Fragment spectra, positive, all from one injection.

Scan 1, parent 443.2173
137.060 (100, C8H9O2+), 72.081 (76, C4H10N+), 89.107 (41, C4H13N2+), 355.117 (22, C20H19O6+ loss of C4H12N2), 323.091 (17), 265.085 (13, C17H13O3+), 231.065 (12, C13H11O4+), 297.111 (8, C18H17O4+), 201.054 (7, C12H9O3+), 245.045 (6, C13H9O5+), 229.086 (5, C14H13O3+), 337.106 (5), 138.063 (5), 175.075 (5, C11H11O2+)
-> Composition C24H31N2O6+; not identified further. Estimated probability 0.95. It comes off at 2.4 min.

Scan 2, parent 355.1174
187.075 (100, C12H11O2+), 231.065 (97, C13H11O4+), 137.060 (80, C8H9O2+), 279.101 (53, C18H15O3+ loss of C2H4O3), 311.128 (27, C19H19O4+ loss of CO2), 337.107 (26, C20H17O5+ loss of H2O), 296.103 (18, C18H16O4+•), 251.106 (18, C17H15O2+), 277.086 (16, C18H13O3+ loss of C2H6O3), 175.075 (16, C11H11O2+), 247.075 (15, C17H11O2+), 355.117 (13, C20H19O6+ (precursor)), 219.080 (11, C16H11O+), 261.089 (10)
-> Composition C20H19O6+; not identified further. Estimated probability 1.00. It comes off at 2.4 min.

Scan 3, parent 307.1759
177.055 (100, C10H9O3+ feruloyl acylium), 307.176 (58, C15H23N4O3+ (precursor)), 114.103 (19, C5H12N3+), 145.028 (13, C9H5O2+), 290.150 (10), 248.128 (6), 178.058 (6), 115.087 (5), 247.144 (4), 131.129 (4, C5H15N4+), 72.081 (2, C4H10N+), 191.081 (2), 163.039 (2), 60.056 (1)
-> [M+H]+ of Feruloyl agmatine (C15H22N4O3); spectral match. COc1cc(C=CC(=O)NCCCCN=C(N)N)ccc1O. It comes off at 2.5 min.

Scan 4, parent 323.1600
177.055 (100, C10H9O3+), 145.028 (24, C9H5O2+), 147.113 (12, C6H15N2O2+), 323.160 (9, C16H23N2O5+ (precursor)), 178.058 (7), 130.086 (7, C6H12NO2+), 72.081 (4, C4H10N+), 248.128 (3, C14H18NO3+ loss of C2H5NO2), 117.034 (2, C8H5O+), 146.032 (1), 84.081 (1)
-> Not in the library, but it fragments like Feruloylputrescine (COc1cc(C=CC(=O)NCCCCN)ccc1O) offset by +58.0055 = +C2H2O2. 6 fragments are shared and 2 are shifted. Ion C16H23N2O5+, neutral C16H22N2O5. The formula is firmer than the structure. It comes off at 2.2 min.

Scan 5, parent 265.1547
177.055 (100, C10H9O3+ feruloyl acylium), 145.029 (29, C9H5O2+), 72.081 (12, C4H10N+), 89.107 (12, C4H13N2+), 265.155 (9, C14H21N2O3+ (precursor)), 178.058 (7), 248.128 (4, C14H18NO3+ loss of NH3), 117.033 (3, C8H5O+), 115.086 (2, C5H11N2O+), 149.060 (1), 98.060 (1, C5H8NO+)
-> [M+H]+ of Feruloylputrescine (C14H20N2O3); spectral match. COc1cc(C=CC(=O)NCCCCN)ccc1O. It comes off at 1.0 min.

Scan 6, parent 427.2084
177.054 (100, C10H9O3+), 145.029 (21, C9H5O2+), 343.165 (13, C19H23N2O4+ loss of CH8O4), 409.198 (9, C20H29N2O7+ loss of H2O), 150.092 (7, C9H12NO+), 294.065 (6), 312.220 (6), 183.064 (6), 237.005 (6), 214.000 (5), 382.421 (5), 129.913 (5)
-> Likely formula C20H30N2O8 ([M+H]+, ion C20H31N2O8+). Estimated probability 0.90. It comes off at 1.7 min.
Chance of each structure for C20H30N2O8 [M+H]+: COc1cc(C=CC(=O)NCCCCNCC(=O)C(O)C(O)C(O)CO)ccc1O (in silico): 0.21 | none of these: 0.79

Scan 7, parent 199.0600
140.047 (100, C7H8O3+•), 95.049 (20, C6H7O+), 155.070 (17, C8H11O3+ loss of CO2), 123.044 (14, C7H7O2+ loss of C2H4O3), 74.097 (10), 181.050 (5, C9H9O4+ loss of H2O), 141.050 (4), 125.023 (3, C6H5O3+ loss of C3H6O2), 53.039 (3, C4H5+), 100.076 (3), 199.059 (2, C9H11O5+ (precursor)), 167.034 (1, C8H7O4+ loss of CH4O), 98.975 (1), 156.041 (1)
-> [M+H]+ of Syringic acid (C9H10O5); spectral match. COc1cc(C(=O)O)cc(OC)c1O. It comes off at 2.3 min.

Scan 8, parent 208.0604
180.065 (100, C9H10NO3+ loss of CO), 208.060 (87, C10H10NO4+ (precursor)), 178.050 (61, C9H8NO3+ loss of CH2O), 193.037 (43, C9H7NO4+•), 137.047 (35, C7H7NO2+•), 165.042 (30, C8H7NO3+•), 163.026 (23, C8H5NO3+•), 183.053 (16, C8H9NO4+•), 168.029 (13, C7H6NO4+ loss of C3H4), 84.960 (12), 190.050 (10, C10H8NO3+ loss of H2O), 152.034 (9, C7H6NO3+ loss of C3H4O), 149.060 (8, C9H9O2+ loss of CHNO2), 164.034 (8, C8H6NO3+ loss of C2H4O)
-> Likely formula C10H9NO4 ([M+H]+, ion C10H10NO4+). Estimated probability 0.88. It comes off at 2.4 min.
Chance of each structure for C10H9NO4 [M+H]+: 4,5-dimethoxy-1H-indole-2,3-dione, COc1ccc2c(c1OC)C(=O)C(=O)N2: 0.11 | 4,7-dimethoxy-1H-indole-2,3-dione, COc1ccc(OC)c2c1NC(=O)C2=O: 0.09 | 4,6-dimethoxy-1H-indole-2,3-dione, COc1cc2c(c(OC)c1)C(=O)C(=O)N2: 0.05 | none of these: 0.75

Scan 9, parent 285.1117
163.039 (100, C9H7O3+), 253.086 (78, C16H13O3+ loss of CH4O), 285.110 (61, C17H17O4+ (precursor)), 225.091 (59, C15H13O2+ loss of C2H4O2), 161.060 (23, C10H9O2+), 254.090 (15), 149.060 (14, C9H9O2+), 221.060 (14, C15H9O2+ loss of C2H8O2), 164.043 (7), 151.039 (6, C8H7O3+), 226.094 (5), 167.070 (5, C9H11O3+), 193.064 (5, C14H9O+ loss of C3H8O3), 173.012 (5)
-> Composition C17H17O4+; not identified further. Estimated probability 1.00. It comes off at 2.0 min.

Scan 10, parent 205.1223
121.065 (100, C8H9O+ loss of C5H8O), 93.070 (25, C7H9+), 205.122 (19, C13H17O2+ (precursor)), 147.044 (7, C9H7O2+ loss of C4H10), 91.054 (5, C7H7+), 122.068 (5), 159.117 (1), 148.047 (1), 145.065 (1), 137.060 (1), 95.085 (1), 116.011 (1)
-> Composition C13H17O2+; not identified further. Estimated probability 1.00. It comes off at 1.4 min.

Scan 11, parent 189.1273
189.127 (100, C13H17O+ (precursor)), 171.117 (68, C13H15+ loss of H2O), 156.093 (26, C12H12+•), 145.101 (12, C11H13+ loss of C2H4O), 159.117 (11, C12H15+ loss of CH2O), 147.117 (11, C11H15+ loss of C2H2O), 133.065 (9, C9H9O+ loss of C4H8), 147.080 (7, C10H11O+ loss of C3H6), 105.070 (7, C8H9+ loss of C5H8O), 143.086 (6, C11H11+ loss of C2H6O), 119.085 (6, C9H11+ loss of C4H6O), 172.120 (5), 174.104 (5), 161.096 (5, C11H13O+ loss of C2H4)
-> Composition C13H17O+; not identified further. Estimated probability 1.00. It comes off at 2.4 min.

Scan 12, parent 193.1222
133.101 (100, C10H13+ loss of C2H4O2), 193.122 (16, C12H17O2+ (precursor)), 91.054 (12, C7H7+), 135.044 (12, C8H7O2+ loss of C4H10), 105.070 (11, C8H9+ loss of C4H8O2), 177.055 (9), 131.086 (9, C10H11+ loss of C2H6O2), 147.117 (8, C11H15+ loss of CH2O2), 175.112 (8, C12H15O+ loss of H2O), 134.104 (6), 145.028 (4), 58.066 (3), 119.085 (3), 161.060 (3)
-> Composition C12H17O2+; not identified further. Estimated probability 1.00. It comes off at 2.2 min.

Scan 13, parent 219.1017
191.106 (100, C12H15O2+ loss of CO), 219.102 (58, C13H15O3+ (precursor)), 83.049 (48, C5H7O+), 145.101 (27, C11H13+ loss of C2H2O3), 149.096 (25, C10H13O+ loss of C3H2O2), 173.096 (16, C12H13O+ loss of CH2O2), 177.091 (14, C11H13O2+ loss of C2H2O), 107.049 (13, C7H7O+), 120.081 (11), 201.127 (11), 159.117 (11), 175.075 (11, C11H11O2+ loss of C2H4O), 173.132 (10), 131.085 (9, C10H11+ loss of C3H4O3)
-> Formula only (level 4): ion C13H15O3+; adduct uncertain. It comes off at 2.3 min.

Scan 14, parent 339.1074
147.044 (100, C9H7O2+), 177.055 (84, C10H9O3+), 145.028 (22, C9H5O2+), 119.049 (7, C8H7O+), 148.048 (7), 300.128 (5), 295.904 (5), 216.847 (4), 302.753 (4), 168.194 (4), 69.034 (3)
-> Composition C16H19O8+; not identified further. Estimated probability 1.00. It comes off at 1.9 min.

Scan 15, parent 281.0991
136.062 (100, C5H6N5+), 162.041 (83, C6H4N5O+), 72.081 (20, C4H10N+), 193.050 (15), 281.101 (9, C10H13N6O4+ (precursor)), 120.065 (7, C4H10NO3+), 89.107 (5), 74.060 (4, C3H8NO+), 225.036 (4, C6H5N6O4+ loss of C4H8), 150.875 (4), 117.146 (3), 61.932 (3)
-> Likely formula C10H12N6O4 ([M+H]+, ion C10H13N6O4+). Estimated probability 0.98. It comes off at 0.9 min.
Chance of each structure for C10H12N6O4 [M+H]+: 3-hydroxy-2-(7H-purin-6-ylcarbamoylamino)butanoic acid, CC(O)C(NC(=O)Nc1ncnc2nc[nH]c12)C(=O)O: 0.38 | none of these: 0.62

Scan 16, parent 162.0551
162.055 (100, C9H8NO2+ (precursor)), 135.044 (78, C8H7O2+ loss of HCN), 84.960 (57), 145.029 (52, C9H5O2+ loss of NH3), 139.982 (40), 117.034 (29, C8H5O+ loss of CH3NO), 89.039 (19, C7H5+ loss of C2H3NO2), 107.049 (16, C7H7O+ loss of C2HNO), 116.966 (15), 102.970 (9), 134.060 (8, C8H8NO+ loss of CO), 80.945 (8), 144.044 (7, C9H6NO+ loss of H2O), 131.049 (7)
-> Composition C9H8NO2+; not identified further. Estimated probability 1.00. It comes off at 1.2 min.

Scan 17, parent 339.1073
177.055 (100, C10H9O3+), 145.028 (32, C9H5O2+), 81.034 (15, C5H5O+), 321.097 (14, C16H17O7+ loss of H2O), 109.028 (8, C6H5O2+), 85.028 (5, C4H5O2+), 178.058 (5), 117.033 (3), 69.034 (3), 195.065 (3), 99.044 (2), 127.039 (2), 151.039 (2), 149.060 (2)
-> Composition C16H19O8+; not identified further. Class: Cinnamic acids and derivatives. Estimated probability 1.00. It comes off at 2.4 min.

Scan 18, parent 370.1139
162.055 (100, C9H8NO2+), 208.061 (38, C10H10NO4+), 190.049 (33, C10H8NO3+), 85.029 (15, C4H5O2+), 112.998 (5), 61.023 (4), 109.028 (4, C6H5O2+)
-> Likely formula C16H19NO9 ([M+H]+, ion C16H20NO9+). Estimated probability 0.98. It comes off at 1.2 min.
Chance of each structure for C16H19NO9 [M+H]+: 7-hydroxy-2-oxindole-3-acetic acid beta-glucoside, O=C(O)CC1C(=O)Nc2c(OC3OC(CO)C(O)C(O)C3O)cccc21: 0.15 | none of these: 0.85

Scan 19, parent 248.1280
177.055 (100, C10H9O3+ loss of C4H9N), 248.128 (74, C14H18NO3+ (precursor)), 145.028 (18, C9H5O2+), 178.058 (6)
-> Composition C14H18NO3+; not identified further. Estimated probability 1.00. It comes off at 1.9 min.

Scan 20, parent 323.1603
144.081 (100, C10H10N+), 305.148 (20, C16H21N2O4+ loss of H2O), 185.107 (14, C12H13N2+), 177.054 (9, C10H9O3+), 276.122 (8, C15H18NO4+ loss of CH5NO), 288.122 (5, C16H18NO4+ loss of H2O + NH3), 323.161 (5, C16H23N2O5+ (precursor)), 174.076 (5, C7H12NO4+), 148.821 (4), 145.084 (4), 258.112 (3), 156.081 (3), 72.081 (2), 64.078 (2)
-> Likely formula C16H22N2O5 ([M+H]+, ion C16H23N2O5+). Estimated probability 0.97. It comes off at 1.1 min.
Chance of each structure for C16H22N2O5 [M+H]+: OCC1OC(O)C(NCCc2c[nH]c3ccccc23)C(O)C1O (in silico): 0.07 | NCCc1cn(C2OC(CO)C(O)C(O)C2O)c2ccccc12: 0.06 | OCC1OC(NCCc2c[nH]c3ccccc23)C(O)C(O)C1O (in silico): 0.03 | none of these: 0.84

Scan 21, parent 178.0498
150.055 (100, C8H8NO2+ loss of CO), 178.050 (50, C9H8NO3+ (precursor)), 122.060 (12, C7H8NO+ loss of C2O2), 135.031 (10), 95.049 (8, C6H7O+ loss of C3HNO2), 151.058 (5), 145.028 (5), 141.054 (3), 117.033 (2), 123.044 (1), 146.031 (1)
-> Composition C9H8NO3+; not identified further. Estimated probability 1.00. It comes off at 2.3 min.

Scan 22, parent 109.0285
81.034 (100, C5H5O+ loss of CO), 53.039 (52, C4H5+ loss of C2O2), 109.028 (25, C6H5O2+ (precursor)), 87.004 (10), 72.937 (8), 67.055 (6), 90.948 (5), 81.070 (5), 79.054 (4), 82.037 (2), 53.003 (2), 105.003 (1), 51.024 (1)
-> Composition C6H5O2+; not identified further. Estimated probability 1.00. It comes off at 1.0 min.
Chance of each structure: 5-Hydroxymethyl-2-furancarboxaldehyde, O=Cc1ccc(CO)o1 as [M+H-H2O]+: 0.09 | pyrylium-3-carbaldehyde, O=Cc1ccc[o+]c1 as [M]+: 0.04 | 1,4-benzoquinone, O=C1C=CC(=O)C=C1 as [M+H]+: 0.04 | 4-oxohexa-2,5-dienoic acid, C=CC(=O)C=CC(=O)O as [M+H-H2O]+: 0.04 | none of these: 0.79

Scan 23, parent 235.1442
147.044 (100, C9H7O2+ loss of C4H12N2), 218.118 (15, C13H16NO2+ loss of NH3), 235.144 (11, C13H19N2O2+ (precursor)), 72.081 (10), 89.107 (8, C4H13N2+), 148.048 (7), 119.049 (4, C8H7O+), 115.087 (1), 177.054 (1)
-> C13H18N2O2, [M+H]+: Coumaroyl putrescin or an isomer (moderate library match). NCCCCNC(=O)C=Cc1ccc(O)cc1. It comes off at 1.1 min.

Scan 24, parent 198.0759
140.071 (100, C7H10NO2+ loss of C2H2O2), 123.044 (15, C7H7O2+ loss of C2H5NO2), 174.985 (13), 74.097 (11), 198.076 (4, C9H12NO4+ (precursor)), 100.076 (3), 188.001 (3), 139.062 (3), 91.054 (3), 125.047 (3), 65.046 (3), 69.888 (2)
-> Likely formula C9H11NO4 ([M+H]+, ion C9H12NO4+). Estimated probability 0.97. It comes off at 1.5 min.
Chance of each structure for C9H11NO4 [M+H]+: 2-hydroxy-N-(2-hydroxy-4-methoxyphenyl)acetamide, COc1ccc(NC(=O)CO)c(O)c1: 0.16 | COc1ccc(O)c(NC(=O)CO)c1 (in silico): 0.03 | none of these: 0.81

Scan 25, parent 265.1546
177.055 (100, C10H9O3+ feruloyl acylium), 145.028 (23, C9H5O2+), 265.155 (11, C14H21N2O3+ (precursor)), 248.128 (7, C14H18NO3+ loss of NH3), 178.058 (7), 72.081 (5, C4H10N+), 89.107 (4, C4H13N2+), 117.034 (1, C8H5O+), 115.087 (1, C5H11N2O+), 163.039 (1)
-> Level 2: Feruloylputrescine | C14H20N2O3 | [M+H]+ | COc1cc(C=CC(=O)NCCCCN)ccc1O. It comes off at 1.8 min.

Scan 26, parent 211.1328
133.101 (100, C10H13+ loss of C2H6O3), 167.070 (77), 151.112 (56, C10H15O+ loss of C2H4O2), 211.133 (45, C12H19O3+ (precursor)), 181.086 (42), 125.023 (33), 149.060 (30), 193.122 (29, C12H17O2+ loss of H2O), 147.117 (27, C11H15+ loss of CH2O2 + H2O), 155.070 (25, C8H11O3+ loss of C4H8), 105.070 (25, C8H9+), 137.060 (25, C8H9O2+ loss of C4H10O), 91.054 (18, C7H7+), 93.070 (11, C7H9+)
-> C12H18O3, [M+H]+: Jasmonic acid or an isomer (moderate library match). CCC=CCC1C(=O)CCC1CC(=O)O. It comes off at 2.2 min.

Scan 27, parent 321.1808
177.055 (100, C10H9O3+), 145.029 (25, C9H5O2+), 145.134 (18, C7H17N2O+), 321.181 (14, C17H25N2O4+ (precursor)), 151.039 (13, C8H7O3+), 72.081 (7, C4H10N+), 128.107 (7, C7H14NO+), 248.127 (6, C14H18NO3+ loss of C3H7NO), 178.058 (6), 147.044 (4, C9H7O2+), 303.170 (2), 117.034 (2), 304.118 (1), 303.134 (1)
-> Likely formula C17H24N2O4 ([M+H]+, ion C17H25N2O4+). Estimated probability 0.99. It comes off at 2.2 min.
Chance of each structure for C17H24N2O4 [M+H]+: CCC(=O)NCCCCNC(=O)C=Cc1ccc(O)c(OC)c1 (in silico): 0.16 | COc1cc(C=CC(=O)NCCCCCNC(C)=O)ccc1O (in silico): 0.05 | none of these: 0.79

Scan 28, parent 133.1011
133.101 (100, C10H13+ (precursor)), 105.070 (91, C8H9+ loss of C2H4), 91.054 (42, C7H7+ loss of C3H6), 74.024 (5), 131.085 (5), 55.055 (5, C4H7+ loss of C6H6), 106.073 (5), 79.054 (3), 92.057 (3), 88.039 (3), 56.965 (2), 115.964 (2)
-> Composition C10H13+; not identified further. Estimated probability 1.00. Possibly an in-source product of scan 26. It comes off at 2.2 min.

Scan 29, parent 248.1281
177.055 (100, C10H9O3+ loss of C4H9N), 248.129 (80, C14H18NO3+ (precursor)), 98.975 (14), 85.029 (12, C4H5O2+), 113.034 (11), 145.029 (10, C9H5O2+), 84.960 (9), 105.018 (9), 116.986 (9), 130.872 (9), 192.066 (8, C10H10NO3+ loss of C4H8), 161.170 (8), 115.925 (7), 57.996 (7)
-> Composition C14H18NO3+; not identified further. Estimated probability 0.92. It comes off at 1.0 min.

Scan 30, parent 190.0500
162.055 (100, C9H8NO2+ loss of CO), 190.050 (46, C10H8NO3+ (precursor)), 171.044 (13), 167.977 (6), 115.055 (5, C9H7+ loss of CHNO3), 139.982 (3), 147.043 (3), 50.943 (3)
-> Likely formula C10H7NO3 ([M+H]+, ion C10H8NO3+). Estimated probability 0.97. It comes off at 1.2 min.
Chance of each structure for C10H7NO3 [M+H]+: Kynurenic acid, O=C(O)c1cc(=O)c2ccccc2[nH]1: 0.34 | 8-hydroxy-2-quinolinecarboxylic acid, O=C(O)c1ccc2cccc(O)c2n1: 0.07 | none of these: 0.59

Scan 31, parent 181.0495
181.049 (100, C9H9O4+ (precursor)), 163.039 (47, C9H7O3+ loss of H2O), 56.965 (31), 125.060 (29, C7H9O2+ loss of C2O2), 111.044 (27, C6H7O2+ loss of C3H2O2), 98.975 (20), 116.986 (16), 121.065 (16), 149.060 (14), 65.039 (13, C5H5+), 135.044 (13, C8H7O2+ loss of CH2O2), 134.996 (12), 140.068 (12), 97.991 (11)
-> Composition C9H9O4+; not identified further. Possibly formed in the source. Estimated probability 1.00. It comes off at 2.3 min.

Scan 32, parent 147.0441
119.049 (100, C8H7O+ loss of CO), 147.044 (73, C9H7O2+ (precursor)), 91.054 (39, C7H7+ loss of C2O2), 120.052 (6), 128.951 (3), 92.058 (2), 65.039 (2), 130.029 (2), 97.008 (1)
-> Composition C9H7O2+; not identified further. Possibly formed in the source. Estimated probability 1.00. It comes off at 1.1 min.

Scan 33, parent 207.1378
207.138 (100, C13H19O2+ (precursor)), 123.117 (56, C9H15+ loss of C4H4O2), 147.044 (55), 175.039 (48), 85.028 (47, C4H5O2+), 147.117 (46, C11H15+ loss of C2H4O2), 84.960 (46), 189.127 (45, C13H17O+ loss of H2O), 119.049 (43, C8H7O+ loss of C5H12O), 166.050 (34), 123.080 (33, C8H11O+ loss of C5H8O), 95.085 (31, C7H11+), 119.085 (31, C9H11+ loss of C4H8O2), 91.054 (30, C7H7+)
-> Composition C13H19O2+; not identified further. Estimated probability 0.97. It comes off at 2.4 min.

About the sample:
Source given for the study: C57BL/6N
Acquired on: Q Exactive
Preparation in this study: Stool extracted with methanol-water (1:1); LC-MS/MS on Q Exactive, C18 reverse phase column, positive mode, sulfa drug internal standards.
Run details: material: rodent bedding; latitude and longitude as deposited: 42.06 N, 87.67 W; method: C18 reverse phase, positive mode, Q Exactive; time: pre sleep deprivation; extract: methanol-water (1:1)
Data set: ONR Primary - Stool
